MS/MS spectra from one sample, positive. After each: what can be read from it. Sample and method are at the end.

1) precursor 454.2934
strong (>30%): 313.2740 [C19H37O3+]
medium (5-30%): 57.0340 [C3H5O+] 57.0705 [C4H9+] 71.0860 [C5H11+] 81.0702 [C6H9+] 83.0857 [C6H11+] 85.1014 [C6H13+] 95.0857 [C7H11+] 109.1012 [C8H13+] 257.2476 [C16H33O2+] 314.2782
weak (<5%): 69.0703 [C5H9+] 282.2812 404.8270 439.0471
-> lysophosphatidylethanolamine; LPE 16:0; C21H44NO7P; [M+H]+. RT = 6.1 min

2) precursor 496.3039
strong (>30%): 57.0705 [C4H9+] 127.1119 [C8H15O+] 355.2846 [C21H39O4+]
medium (5-30%): 71.0859 [C5H11+] 81.0702 [C6H9+] 95.0855 [C7H11+] 109.1010 [C8H13+] 155.1434 [C10H19O+]
-> Ion formula C23H47NO8P+; adduct and structure open. Likely class: Glycerophospholipids. Estimated probability 1.00. RT = 6.2 min

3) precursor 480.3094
strong (>30%): 339.2899 [C21H39O3+]
medium (5-30%): 55.0548 [C4H7+] 57.0342 [C3H5O+] 57.0705 [C4H9+] 67.0547 [C5H7+] 69.0703 [C5H9+] 81.0702 [C6H9+] 83.0858 [C6H11+] 95.0857 [C7H11+] 97.1014 [C7H13+] 121.1014 [C9H13+] 135.1167 [C10H15+] 340.2925
weak (<5%): 71.0860 [C5H11+] 93.0700 [C7H9+] 97.0651 107.0856 109.1014 [C8H13+] 111.1167 123.1168 149.1331 308.2939
-> LPE 18:1, C23H46NO7P, [M+H]+; lysophosphatidylethanolamine by its class-specific fragments. RT = 6.3 min

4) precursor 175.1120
strong (>30%): 175.1119 [precursor]
medium (5-30%): 75.0259 102.1226 119.0856 [C9H11+ (C3H4O lost)] 147.1165 [C11H15+ (CO lost)] 151.9380 157.1015 [C12H13+ (H2O lost)] 160.0886 [C11H12O+•]
-> Ion formula C12H15O+; adduct and structure open. Estimated probability 1.00. RT = 6.3 min

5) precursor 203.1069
strong (>30%): 161.0962 [C11H13O+ (C2H2O lost)] 203.1068 [precursor]
medium (5-30%): 111.9686 133.1013 [C10H13+ (C3H2O2 lost)] 174.0683 [C11H10O2+•] 175.0757 [C11H11O2+ (C2H4 lost)] 175.1120 [C12H15O+ (CO lost)] 185.0966 [C13H13O+ (H2O lost)]
weak (<5%): 91.8669 95.0493 [C6H7O+] 105.0700 [C8H9+ (C5H6O2 lost)] 112.9667 119.0855 [C9H11+ (C4H4O2 lost)] 121.0651 [C8H9O+ (C5H6O lost)] 147.1170 [C11H15+ (C2O2 lost)] 159.0802 [C11H11O+ (C2H4O lost)] 160.0887 161.1327 162.0999 170.0724 173.0960 [C12H13O+ (CH2O lost)] 188.0830
-> Ion formula C13H15O2+; adduct and structure open. Estimated probability 0.97. RT = 6.6 min

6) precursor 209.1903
strong (>30%): 69.0703 [C5H9+] 81.0703 [C6H9+] 83.0857 [C6H11+] 93.0702 [C7H9+] 95.0857 [C7H11+] 97.1013 [C7H13+] 109.1012 [C8H13+] 121.1015 [C9H13+ (C5H12O lost)] 135.1170 [C10H15+ (C4H10O lost)] 191.1796 [C14H23+ (H2O lost)] 209.1903 [precursor]
medium (5-30%): 55.0547 [C4H7+] 57.0704 [C4H9+] 67.0547 [C5H7+] 85.0652 [C5H9O+] 97.0652 [C6H9O+] 107.0859 [C8H11+] 111.0806 [C7H11O+ (C7H14 lost)] 111.1170 [C8H15+ (C6H10O lost)] 117.9597 123.1168 [C9H15+ (C5H10O lost)] 149.1327 [C11H17+ (C3H8O lost)]
-> Ion formula C14H25O+; adduct and structure open. Likely class: Fatty Acyls. Estimated probability 1.00. RT = 6.7 min

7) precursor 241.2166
strong (>30%): 55.0548 [C4H7+] 57.0705 [C4H9+] 69.0703 [C5H9+] 81.0702 [C6H9+] 83.0858 [C6H11+] 93.0701 [C7H9+] 95.0857 [C7H11+] 97.1014 [C7H13+] 107.0857 [C8H11+] 109.1014 [C8H13+] 111.1170 [C8H15+] 121.1013 [C9H13+] 135.1170 191.1797 [C14H23+ (CH6O2 lost)] 209.1904 [C14H25O+ (CH4O lost)]
medium (5-30%): 67.0547 [C5H7+] 71.0860 [C5H11+] 97.0650 [C6H9O+] 111.0807 [C7H11O+] 123.1170 [C9H15+] 125.0963 [C8H13O+] 149.1327
-> Likely formula C15H28O2 ([M+H]+, ion C15H29O2+). Likely class: Fatty Acyls. Estimated probability 0.77. RT = 6.8 min

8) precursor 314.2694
strong (>30%): 86.0967 [C5H12N+] 132.1021 [C6H14NO2+]
medium (5-30%): 57.0705 [C4H9+] 71.0861 [C5H11+]
weak (<5%): 86.0603 [C4H8NO+] 161.9893
-> Likely formula C18H35NO3 ([M+H]+, ion C18H36NO3+). Likely class: Carboxylic acids and derivatives. Estimated probability 0.98. RT = 6.8 min.
Candidates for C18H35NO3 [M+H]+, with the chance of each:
- 2-(dodecanoylamino)-4-methylpentanoic acid, CCCCCCCCCCCC(=O)NC(CC(C)C)C(=O)O (0.30)
- none of these (0.70)

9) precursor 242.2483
strong (>30%): 242.2485 [precursor]
medium (5-30%): 57.0703 [C4H9+] 88.0761 [C4H10NO+] 113.1308 116.1074 [C6H14NO+]
-> Likely formula C15H31NO ([M+H]+, ion C15H32NO+). Estimated probability 0.90. RT = 7.1 min.
Candidates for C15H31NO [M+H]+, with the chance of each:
- 4-undecylmorpholine, CCCCCCCCCCCN1CCOCC1 (0.30)
- N-nonylhexanamide, CCCCCCCCCNC(=O)CCCCC (0.12)
- Pentadecanamide, CCCCCCCCCCCCCCC(N)=O (0.06)
- N-tridecylacetamide, CCCCCCCCCCCCCNC(C)=O (0.05)
- none of these (0.47)

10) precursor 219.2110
strong (>30%): 81.0700 [C6H9+] 93.0701 [C7H9+] 95.0856 [C7H11+] 107.0855 [C8H11+] 121.1012 [C9H13+ (C7H14 lost)] 135.1169 [C10H15+ (C6H12 lost)] 149.1326 [C11H17+ (C5H10 lost)] 219.2108 [precursor]
medium (5-30%): 55.0549 [C4H7+] 57.0704 [C4H9+] 67.0547 [C5H7+] 69.0702 [C5H9+] 79.0544 [C6H7+] 82.9451 83.0858 [C6H11+] 97.1013 [C7H13+] 109.1012 [C8H13+] 113.9646 123.1169 [C9H15+ (C7H12 lost)] 137.1325 [C10H17+ (C6H10 lost)] 163.1480 [C12H19+ (C4H8 lost)] 177.1641 [C13H21+ (C3H6 lost)]
-> Ion formula C16H27+; adduct and structure open. Estimated probability 1.00. RT = 7.6 min

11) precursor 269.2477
strong (>30%): 55.0547 [C4H7+] 57.0704 [C4H9+] 67.0546 [C5H7+] 69.0702 [C5H9+] 71.0859 [C5H11+] 81.0702 [C6H9+] 83.0857 [C6H11+] 93.0700 [C7H9+] 95.0857 [C7H11+] 97.1013 [C7H13+] 107.0857 [C8H11+] 109.1014 [C8H13+] 121.1012 [C9H13+] 135.1169 [C10H15+] 149.1325 163.1485 219.2111 [C16H27+ (CH6O2 lost)] 237.2218 [C16H29O+ (CH4O lost)]
medium (5-30%): 111.0804 [C7H11O+] 111.1169 [C8H15+] 123.1169 [C9H15+] 125.0963 [C8H13O+]
-> Ion formula C17H33O2+; adduct and structure open. Likely class: Fatty Acyls. Estimated probability 1.00. RT = 7.6 min.
Candidates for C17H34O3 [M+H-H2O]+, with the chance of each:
- methyl 7-hydroxyhexadecanoate, CCCCCCCCCC(O)CCCCCC(=O)OC (0.07)
- methyl 10-hydroxyhexadecanoate, CCCCCCC(O)CCCCCCCCC(=O)OC (0.07)
- methyl 8-hydroxyhexadecanoate, CCCCCCCCC(O)CCCCCCC(=O)OC (0.06)
- methyl 6-hydroxyhexadecanoate, CCCCCCCCCCC(O)CCCCC(=O)OC (0.05)
- methyl 9-hydroxyhexadecanoate, CCCCCCCC(O)CCCCCCCC(=O)OC (0.03)
- none of these (0.72)

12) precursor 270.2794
strong (>30%): 270.2791 [precursor]
medium (5-30%): 57.0704 [C4H9+] 71.0859 [C5H11+] 158.1538 [C9H20NO+] 190.1581 211.0464
weak (<5%): 64.8886
-> Likely formula C17H35NO ([M+H]+, ion C17H36NO+). Estimated probability 0.95. RT = 7.8 min.
Candidates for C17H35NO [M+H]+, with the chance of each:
- N,N-bis(2-ethylhexyl)formamide, CCCCC(CC)CN(C=O)CC(CC)CCCC (0.28)
- N,N-dioctylformamide, CCCCCCCCN(C=O)CCCCCCCC (0.06)
- N-octylnonanamide, CCCCCCCCNC(=O)CCCCCCCC (0.04)
- none of these (0.62)

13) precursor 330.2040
strong (>30%): 124.0870 [C6H10N3+] 165.1138 [C8H13N4+] 207.1241 [C10H15N4O+]
medium (5-30%): 83.0607 [C4H7N2+] 148.0865 [C8H10N3+] 166.0980 [C8H12N3O+]
weak (<5%): 84.0446 107.0604 115.0836 125.0710 [C6H9N2O+] 136.0621 166.1119 208.1270 230.1395 [C12H16N5+]
-> Ion formula C16H24N7O+; adduct and structure open. This ion alone may not settle the call. Estimated probability 0.90. RT = 11.8 min

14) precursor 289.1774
strong (>30%): 124.0870 [C6H10N3+] 165.1136 [C8H13N4+] 166.0976 [C8H12N3O+]
medium (5-30%): 83.0605 [C4H7N2+] 148.0873 [C8H10N3+]
weak (<5%): 52.9894 62.9576 64.9032
-> Likely formula C14H20N6O ([M+H]+, ion C14H21N6O+). Estimated probability 0.94. RT = 11.8 min

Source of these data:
Organism or sample type: Pseudomonas psychrophila
MS platform: Q Exactive
Preparation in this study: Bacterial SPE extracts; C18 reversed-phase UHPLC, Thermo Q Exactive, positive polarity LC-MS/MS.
Run details: method: C18 RP, positive, Q Exactive
Dataset: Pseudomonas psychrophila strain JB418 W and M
